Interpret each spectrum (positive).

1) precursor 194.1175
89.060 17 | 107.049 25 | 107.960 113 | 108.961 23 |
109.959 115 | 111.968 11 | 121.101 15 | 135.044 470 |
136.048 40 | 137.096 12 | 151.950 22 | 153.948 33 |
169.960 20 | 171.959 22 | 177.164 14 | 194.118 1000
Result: The ion is C11H16NO2+. (p = 1.00). RT = 95 s.
Assigned peaks: 107.049 C7H7O+ (C4H9NO lost); 135.044 C8H7O2+ (C3H9N lost); 194.118 C11H16NO2+ precursor

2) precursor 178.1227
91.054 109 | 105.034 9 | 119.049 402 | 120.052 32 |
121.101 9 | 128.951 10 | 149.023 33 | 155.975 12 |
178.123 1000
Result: The ion is C11H16NO+. (p = 1.00). RT = 90 s.
Structure candidates for C11H16NO [M]+, most likely first: trimethyl(phenacyl)azanium, C[N+](C)(C)CC(=O)c1ccccc1 (30%); other (70%)
Assigned peaks: 91.054 C7H7+ (C4H9NO lost); 119.049 C8H7O+ (C3H9N lost); 178.123 C11H16NO+ precursor

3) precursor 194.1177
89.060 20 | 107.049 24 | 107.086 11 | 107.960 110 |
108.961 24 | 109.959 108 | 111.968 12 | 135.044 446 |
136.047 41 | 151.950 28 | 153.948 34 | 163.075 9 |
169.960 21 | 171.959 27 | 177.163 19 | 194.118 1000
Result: The ion is C11H16NO2+. (p = 1.00). RT = 84 s.
Assigned peaks: 107.049 C7H7O+ (C4H9NO lost); 135.044 C8H7O2+ (C3H9N lost); 194.118 C11H16NO2+ precursor

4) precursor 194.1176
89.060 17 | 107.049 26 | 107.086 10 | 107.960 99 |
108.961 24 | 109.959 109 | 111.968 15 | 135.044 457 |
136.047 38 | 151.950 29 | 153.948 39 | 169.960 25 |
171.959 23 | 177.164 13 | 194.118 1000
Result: The ion is C11H16NO2+. (p = 1.00). RT = 90 s.
Assigned peaks: 107.049 C7H7O+ (C4H9NO lost); 135.044 C8H7O2+ (C3H9N lost); 194.118 C11H16NO2+ precursor

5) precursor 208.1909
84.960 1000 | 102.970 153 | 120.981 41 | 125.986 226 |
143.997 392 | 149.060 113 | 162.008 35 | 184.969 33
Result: No confident match or formula. RT = 75 s

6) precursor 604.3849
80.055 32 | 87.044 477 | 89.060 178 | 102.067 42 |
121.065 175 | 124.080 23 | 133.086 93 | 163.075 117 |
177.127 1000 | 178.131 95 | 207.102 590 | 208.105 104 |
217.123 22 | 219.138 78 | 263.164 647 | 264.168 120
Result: Cc1cc(CCC(=O)OCCOCCOCCOC(=O)CCc2cc(C)c(O)c(C(C)(C)C)c2)cc(C(C)(C)C)c1O or a close isomer (C34H50O8, [M+NH4]+). Likely class: Benzene and substituted derivatives. (p = 0.94). RT = 79 s.
Structure candidates for C34H50O8 [M+NH4]+, most likely first: Cc1cc(CCC(=O)OCCOCCOCCOC(=O)CCc2cc(C)c(O)c(C(C)(C)C)c2)cc(C(C)(C)C)c1O (42%); other (58%)
Assigned peaks: 87.044 C4H7O2+; 121.065 C8H9O+; 163.075 C10H11O2+; 177.127 C12H17O+; 207.102 C12H15O3+; 219.138 C14H19O2+; 263.164 C16H23O3+

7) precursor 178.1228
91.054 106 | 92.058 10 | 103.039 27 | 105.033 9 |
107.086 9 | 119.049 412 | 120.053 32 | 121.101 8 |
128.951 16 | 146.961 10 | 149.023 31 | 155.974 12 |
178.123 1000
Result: The ion is C11H16NO+. (p = 1.00). RT = 80 s.
Structure candidates for C11H16NO [M]+, most likely first: trimethyl(phenacyl)azanium, C[N+](C)(C)CC(=O)c1ccccc1 (31%); other (69%)
Assigned peaks: 91.054 C7H7+ (C4H9NO lost); 119.049 C8H7O+ (C3H9N lost); 178.123 C11H16NO+ precursor

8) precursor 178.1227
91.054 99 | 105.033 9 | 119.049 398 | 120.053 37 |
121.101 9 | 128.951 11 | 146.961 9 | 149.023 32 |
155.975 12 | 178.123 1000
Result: The ion is C11H16NO+. (p = 1.00). RT = 85 s.
Structure candidates for C11H16NO [M]+, most likely first: trimethyl(phenacyl)azanium, C[N+](C)(C)CC(=O)c1ccccc1 (31%); other (69%)
Assigned peaks: 91.054 C7H7+ (C4H9NO lost); 119.049 C8H7O+ (C3H9N lost); 178.123 C11H16NO+ precursor

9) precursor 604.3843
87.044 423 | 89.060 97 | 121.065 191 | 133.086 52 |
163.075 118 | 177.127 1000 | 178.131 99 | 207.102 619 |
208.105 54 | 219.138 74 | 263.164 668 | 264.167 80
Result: Cc1cc(CCC(=O)OCCOCCOCCOC(=O)CCc2cc(C)c(O)c(C(C)(C)C)c2)cc(C(C)(C)C)c1O or a close isomer (C34H50O8, [M+NH4]+). (p = 0.94). RT = 91 s.
Structure candidates for C34H50O8 [M+NH4]+, most likely first: Cc1cc(CCC(=O)OCCOCCOCCOC(=O)CCc2cc(C)c(O)c(C(C)(C)C)c2)cc(C(C)(C)C)c1O (43%); other (57%)
Assigned peaks: 87.044 C4H7O2+; 121.065 C8H9O+; 163.075 C10H11O2+; 177.127 C12H17O+; 207.102 C12H15O3+; 219.138 C14H19O2+; 263.164 C16H23O3+

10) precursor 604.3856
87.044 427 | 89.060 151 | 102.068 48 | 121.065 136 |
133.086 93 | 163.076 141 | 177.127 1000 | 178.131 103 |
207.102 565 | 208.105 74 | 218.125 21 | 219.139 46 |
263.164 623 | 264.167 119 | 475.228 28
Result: Cc1cc(CCC(=O)OCCOCCOCCOC(=O)CCc2cc(C)c(O)c(C(C)(C)C)c2)cc(C(C)(C)C)c1O or a close isomer (C34H50O8, [M+NH4]+). Likely class: Benzene and substituted derivatives. (p = 0.94). RT = 85 s.
Structure candidates for C34H50O8 [M+NH4]+, most likely first: Cc1cc(CCC(=O)OCCOCCOCCOC(=O)CCc2cc(C)c(O)c(C(C)(C)C)c2)cc(C(C)(C)C)c1O (42%); other (58%)
Assigned peaks: 87.044 C4H7O2+; 121.065 C8H9O+; 163.076 C10H11O2+; 177.127 C12H17O+; 207.102 C12H15O3+; 219.139 C14H19O2+; 263.164 C16H23O3+

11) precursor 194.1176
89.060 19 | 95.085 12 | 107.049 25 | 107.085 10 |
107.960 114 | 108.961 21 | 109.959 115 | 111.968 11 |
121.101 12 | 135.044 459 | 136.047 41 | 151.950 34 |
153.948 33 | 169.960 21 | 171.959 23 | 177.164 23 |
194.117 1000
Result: The ion is C11H16NO2+. (p = 1.00). RT = 78 s.
Assigned peaks: 107.049 C7H7O+ (C4H9NO lost); 135.044 C8H7O2+ (C3H9N lost); 194.117 C11H16NO2+ precursor

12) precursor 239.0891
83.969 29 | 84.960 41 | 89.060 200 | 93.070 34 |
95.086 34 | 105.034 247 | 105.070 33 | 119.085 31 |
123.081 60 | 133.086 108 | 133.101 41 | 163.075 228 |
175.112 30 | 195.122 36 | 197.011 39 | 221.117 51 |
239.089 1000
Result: The ion is C10H16NaO5+. Another ion of the same compound would help confirm this. (p = 0.97). RT = 78 s.
Assigned peaks: 89.060 C4H9O2+; 93.070 C7H9+; 95.086 C7H11+; 105.034 C7H5O+; 105.070 C8H9+; 119.085 C9H11+; 123.081 C8H11O+; 133.086 C6H13O3+; 163.075 C10H11O2+ (H5NaO3 lost); 239.089 C10H16NaO5+ precursor

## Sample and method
Acquired on: Q Exactive
Run type: blank
Project: ONR RatStudy
Repository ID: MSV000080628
